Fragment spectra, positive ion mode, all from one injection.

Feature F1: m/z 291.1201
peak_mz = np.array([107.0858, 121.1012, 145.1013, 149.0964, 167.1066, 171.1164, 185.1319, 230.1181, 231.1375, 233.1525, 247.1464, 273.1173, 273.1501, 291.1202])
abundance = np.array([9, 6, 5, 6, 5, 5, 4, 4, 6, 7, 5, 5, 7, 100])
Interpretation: Ion formula C14H20NaO5+; adduct and structure open. This ion alone may not settle the call. tR 332 s.
Peak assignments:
  291.1202: C14H20NaO5+ (precursor)
  171.1164: C13H15+
  167.1066: C10H15O2+
  149.0964: C10H13O+
  145.1013: C11H13+
  121.1012: C9H13+
  107.0858: C8H11+

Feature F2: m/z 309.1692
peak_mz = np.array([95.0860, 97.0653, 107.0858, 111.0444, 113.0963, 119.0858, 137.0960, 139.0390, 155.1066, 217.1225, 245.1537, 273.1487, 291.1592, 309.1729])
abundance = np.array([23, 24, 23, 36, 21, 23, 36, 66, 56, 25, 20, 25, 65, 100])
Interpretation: Unassigned. tR 353 s.

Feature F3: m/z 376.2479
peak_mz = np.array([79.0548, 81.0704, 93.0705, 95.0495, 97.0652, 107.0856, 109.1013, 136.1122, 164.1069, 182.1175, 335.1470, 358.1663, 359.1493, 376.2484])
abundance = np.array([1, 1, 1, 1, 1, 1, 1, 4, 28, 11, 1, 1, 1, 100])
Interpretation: Ion formula C22H34NO4+; adduct and structure open. tR 313 s.
Peak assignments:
  376.2484: C22H34NO4+ (precursor)
  182.1175: C10H16NO2+
  164.1069: C10H14NO+
  136.1122: C9H14N+

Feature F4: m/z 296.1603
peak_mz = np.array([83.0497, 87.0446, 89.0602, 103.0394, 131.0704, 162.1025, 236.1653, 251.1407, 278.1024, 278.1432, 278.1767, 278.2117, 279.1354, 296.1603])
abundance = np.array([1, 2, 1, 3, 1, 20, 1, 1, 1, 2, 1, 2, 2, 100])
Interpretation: Best ion formula, uncertain: C14H22N3O4+. tR 219 s.
Peak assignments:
  296.1603: C14H22N3O4+ (precursor)
  279.1354: C14H19N2O4+
  162.1025: C9H12N3+
  131.0704: C6H11O3+
  103.0394: C4H7O3+
  87.0446: C4H7O2+
  83.0497: C5H7O+

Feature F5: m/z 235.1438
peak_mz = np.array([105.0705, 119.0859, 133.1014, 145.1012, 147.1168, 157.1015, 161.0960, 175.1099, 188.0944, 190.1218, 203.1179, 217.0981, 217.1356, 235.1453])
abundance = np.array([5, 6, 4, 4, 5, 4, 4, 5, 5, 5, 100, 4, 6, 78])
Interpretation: Ion formula C13H19N2O2+; adduct and structure open. tR 226 s.
Peak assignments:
  235.1453: C13H19N2O2+ (precursor)
  203.1179: C12H15N2O+
  161.0960: C11H13O+
  147.1168: C11H15+
  145.1012: C11H13+
  133.1014: C10H13+
  119.0859: C9H11+
  105.0705: C8H9+

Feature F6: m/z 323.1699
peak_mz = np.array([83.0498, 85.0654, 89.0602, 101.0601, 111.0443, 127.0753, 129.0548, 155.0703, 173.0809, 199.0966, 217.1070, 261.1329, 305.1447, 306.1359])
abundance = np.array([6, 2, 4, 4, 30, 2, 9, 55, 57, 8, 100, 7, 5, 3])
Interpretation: Ion formula C14H27O8+; adduct and structure open. Class: Fatty Acyls. tR 247 s.
Peak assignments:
  261.1329: C12H21O6+
  217.1070: C10H17O5+
  173.0809: C8H13O4+
  155.0703: C8H11O3+
  129.0548: C6H9O3+
  111.0443: C6H7O2+
  101.0601: C5H9O2+
  89.0602: C4H9O2+
  83.0498: C5H7O+

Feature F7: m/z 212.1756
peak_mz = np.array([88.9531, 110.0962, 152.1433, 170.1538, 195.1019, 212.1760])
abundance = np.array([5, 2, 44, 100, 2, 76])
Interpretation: Likely formula C11H21N3O ([M+H]+, ion C11H22N3O+). tR 330 s.
Peak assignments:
  212.1760: C11H22N3O+ (precursor)
  170.1538: C10H20NO+
  152.1433: C10H18N+

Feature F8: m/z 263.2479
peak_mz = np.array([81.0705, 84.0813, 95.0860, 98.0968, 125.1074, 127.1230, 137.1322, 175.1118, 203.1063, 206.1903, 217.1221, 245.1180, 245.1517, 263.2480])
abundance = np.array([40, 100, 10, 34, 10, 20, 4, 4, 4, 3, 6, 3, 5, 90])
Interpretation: Ion formula C17H31N2+; adduct and structure open. tR 392 s.
Peak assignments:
  263.2480: C17H31N2+ (precursor)
  137.1322: C10H17+
  127.1230: C7H15N2+
  125.1074: C7H13N2+
  98.0968: C6H12N+
  95.0860: C7H11+
  84.0813: C5H10N+
  81.0705: C6H9+

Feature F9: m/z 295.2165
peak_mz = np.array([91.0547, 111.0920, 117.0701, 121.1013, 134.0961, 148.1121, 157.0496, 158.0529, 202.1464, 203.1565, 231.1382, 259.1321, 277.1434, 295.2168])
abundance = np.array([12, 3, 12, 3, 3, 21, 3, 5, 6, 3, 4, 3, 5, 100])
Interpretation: Ion formula C20H27N2+; adduct and structure open. tR 404 s.
Peak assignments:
  295.2168: C20H27N2+ (precursor)
  202.1464: C13H18N2+•
  148.1121: C10H14N+
  134.0961: C9H12N+
  121.1013: C9H13+
  117.0701: C9H9+
  111.0920: C6H11N2+
  91.0547: C7H7+

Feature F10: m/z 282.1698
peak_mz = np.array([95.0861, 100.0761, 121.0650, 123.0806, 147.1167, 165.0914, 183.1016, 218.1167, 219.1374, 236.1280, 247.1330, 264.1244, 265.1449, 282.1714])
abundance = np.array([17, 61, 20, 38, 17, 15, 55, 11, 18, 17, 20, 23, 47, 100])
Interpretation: Ion formula C15H24NO4+; adduct and structure open. tR 265 s.
Peak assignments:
  282.1714: C15H24NO4+ (precursor)
  265.1449: C15H21O4+
  247.1330: C15H19O3+
  236.1280: C13H18NO3+
  219.1374: C14H19O2+
  183.1016: C10H15O3+
  165.0914: C10H13O2+
  147.1167: C11H15+
  123.0806: C8H11O+
  121.0650: C8H9O+
  100.0761: C5H10NO+
  95.0861: C7H11+

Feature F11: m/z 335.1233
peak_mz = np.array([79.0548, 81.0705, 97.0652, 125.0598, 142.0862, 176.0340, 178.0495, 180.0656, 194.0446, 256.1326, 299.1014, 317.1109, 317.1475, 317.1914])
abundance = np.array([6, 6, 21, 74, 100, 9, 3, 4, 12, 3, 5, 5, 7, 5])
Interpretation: Best ion formula, uncertain: C16H19N2O6+. tR 239 s.
Peak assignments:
  194.0446: C9H8NO4+
  176.0340: C9H6NO3+
  142.0862: C7H12NO2+
  125.0598: C7H9O2+
  97.0652: C6H9O+
  81.0705: C6H9+
  79.0548: C6H7+

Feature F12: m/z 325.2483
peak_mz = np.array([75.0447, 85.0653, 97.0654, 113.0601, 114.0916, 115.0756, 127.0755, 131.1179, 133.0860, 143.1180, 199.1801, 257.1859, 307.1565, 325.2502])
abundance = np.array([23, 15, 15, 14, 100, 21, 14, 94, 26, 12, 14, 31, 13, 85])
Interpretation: Ion formula C18H33N2O3+; adduct and structure open. tR 258 s.
Peak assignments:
  325.2502: C18H33N2O3+ (precursor)
  257.1859: C13H25N2O3+
  199.1801: C11H23N2O+
  143.1180: C7H15N2O+
  131.1179: C6H15N2O+
  127.0755: C7H11O2+
  115.0756: C6H11O2+
  114.0916: C6H12NO+
  113.0601: C6H9O2+
  97.0654: C6H9O+
  85.0653: C5H9O+
  75.0447: C3H7O2+

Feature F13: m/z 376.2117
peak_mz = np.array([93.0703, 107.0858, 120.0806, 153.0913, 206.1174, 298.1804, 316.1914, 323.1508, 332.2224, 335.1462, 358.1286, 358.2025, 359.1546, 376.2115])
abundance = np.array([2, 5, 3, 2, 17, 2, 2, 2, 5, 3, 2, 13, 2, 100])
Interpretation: Ion formula C21H30NO5+; adduct and structure open. tR 297 s.
Peak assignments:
  376.2115: C21H30NO5+ (precursor)
  358.2025: C21H28NO4+
  332.2224: C20H30NO3+
  316.1914: C19H26NO3+
  298.1804: C19H24NO2+
  206.1174: C12H16NO2+
  153.0913: C9H13O2+
  120.0806: C8H10N+
  107.0858: C8H11+
  93.0703: C7H9+

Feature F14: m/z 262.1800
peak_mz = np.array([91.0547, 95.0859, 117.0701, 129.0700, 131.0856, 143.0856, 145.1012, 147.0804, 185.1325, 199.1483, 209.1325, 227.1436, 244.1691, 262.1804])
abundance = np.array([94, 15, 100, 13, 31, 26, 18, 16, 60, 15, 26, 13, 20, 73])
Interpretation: Ion formula C16H24NO2+; adduct and structure open. tR 349 s.
Peak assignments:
  262.1804: C16H24NO2+ (precursor)
  244.1691: C16H22NO+
  227.1436: C16H19O+
  209.1325: C16H17+
  199.1483: C15H19+
  185.1325: C14H17+
  147.0804: C10H11O+
  145.1012: C11H13+
  143.0856: C11H11+
  131.0856: C10H11+
  129.0700: C10H9+
  117.0701: C9H9+
  95.0859: C7H11+
  91.0547: C7H7+

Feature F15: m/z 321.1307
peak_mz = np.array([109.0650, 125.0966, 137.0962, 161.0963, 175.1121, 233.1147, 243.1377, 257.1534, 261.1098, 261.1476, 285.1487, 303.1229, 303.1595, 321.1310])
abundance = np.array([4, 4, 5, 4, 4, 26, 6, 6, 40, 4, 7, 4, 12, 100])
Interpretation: Likely formula C15H22O6 ([M+Na]+, ion C15H22NaO6+). tR 356 s.
Peak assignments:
  321.1310: C15H22NaO6+ (precursor)
  261.1098: C13H18NaO4+
  233.1147: C12H18NaO3+
  175.1121: C12H15O+
  161.0963: C11H13O+
  137.0962: C9H13O+
  125.0966: C8H13O+
  109.0650: C7H9O+

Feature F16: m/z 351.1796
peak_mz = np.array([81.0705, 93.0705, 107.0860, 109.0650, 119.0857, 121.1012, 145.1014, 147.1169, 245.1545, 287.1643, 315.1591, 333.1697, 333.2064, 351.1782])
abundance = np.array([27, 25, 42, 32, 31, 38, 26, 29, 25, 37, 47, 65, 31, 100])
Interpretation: No confident match or formula. tR 401 s.

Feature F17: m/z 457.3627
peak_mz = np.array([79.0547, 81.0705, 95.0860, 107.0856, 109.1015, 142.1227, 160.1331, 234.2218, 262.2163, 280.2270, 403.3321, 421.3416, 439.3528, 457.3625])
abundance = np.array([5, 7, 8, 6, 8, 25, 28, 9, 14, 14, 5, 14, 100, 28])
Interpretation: Likely formula C25H48N2O5 ([M+H]+, ion C25H49N2O5+). tR 402 s.
Peak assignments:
  457.3625: C25H49N2O5+ (precursor)
  439.3528: C25H47N2O4+
  403.3321: C25H43N2O2+
  280.2270: C17H30NO2+
  234.2218: C16H28N+
  160.1331: C8H18NO2+
  142.1227: C8H16NO+
  109.1015: C8H13+
  107.0856: C8H11+
  95.0860: C7H11+
  81.0705: C6H9+
  79.0547: C6H7+

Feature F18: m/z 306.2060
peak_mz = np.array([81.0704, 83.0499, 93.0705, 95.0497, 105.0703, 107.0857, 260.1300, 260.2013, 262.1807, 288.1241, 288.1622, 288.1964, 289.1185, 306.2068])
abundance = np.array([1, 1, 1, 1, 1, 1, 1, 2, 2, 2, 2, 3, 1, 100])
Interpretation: Ion formula C18H28NO3+; adduct and structure open. tR 239 s.
Peak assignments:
  306.2068: C18H28NO3+ (precursor)
  288.1964: C18H26NO2+
  262.1807: C16H24NO2+
  260.2013: C17H26NO+
  107.0857: C8H11+
  105.0703: C8H9+
  95.0497: C6H7O+
  93.0705: C7H9+
  83.0499: C5H7O+
  81.0704: C6H9+

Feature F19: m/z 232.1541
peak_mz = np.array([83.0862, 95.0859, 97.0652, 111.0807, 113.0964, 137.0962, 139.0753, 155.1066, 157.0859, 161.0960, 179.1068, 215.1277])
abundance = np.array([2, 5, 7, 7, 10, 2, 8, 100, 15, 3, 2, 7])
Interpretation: Ion formula C11H22NO4+; adduct and structure open. tR 291 s.
Peak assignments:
  215.1277: C11H19O4+
  157.0859: C8H13O3+
  155.1066: C9H15O2+
  139.0753: C8H11O2+
  113.0964: C7H13O+
  111.0807: C7H11O+
  97.0652: C6H9O+
  95.0859: C7H11+

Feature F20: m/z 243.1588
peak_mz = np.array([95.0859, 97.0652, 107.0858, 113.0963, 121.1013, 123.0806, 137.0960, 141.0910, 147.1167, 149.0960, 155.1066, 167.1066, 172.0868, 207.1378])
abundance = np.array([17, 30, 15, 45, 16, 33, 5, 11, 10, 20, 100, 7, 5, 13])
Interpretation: Likely formula C13H22O4 ([M+H]+, ion C13H23O4+). tR 324 s.
Peak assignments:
  207.1378: C13H19O2+
  167.1066: C10H15O2+
  155.1066: C9H15O2+
  149.0960: C10H13O+
  147.1167: C11H15+
  141.0910: C8H13O2+
  137.0960: C9H13O+
  123.0806: C8H11O+
  121.1013: C9H13+
  113.0963: C7H13O+
  107.0858: C8H11+
  97.0652: C6H9O+
  95.0859: C7H11+

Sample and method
Source given for the study: environmental samples
MS platform: Q Exactive
Preparation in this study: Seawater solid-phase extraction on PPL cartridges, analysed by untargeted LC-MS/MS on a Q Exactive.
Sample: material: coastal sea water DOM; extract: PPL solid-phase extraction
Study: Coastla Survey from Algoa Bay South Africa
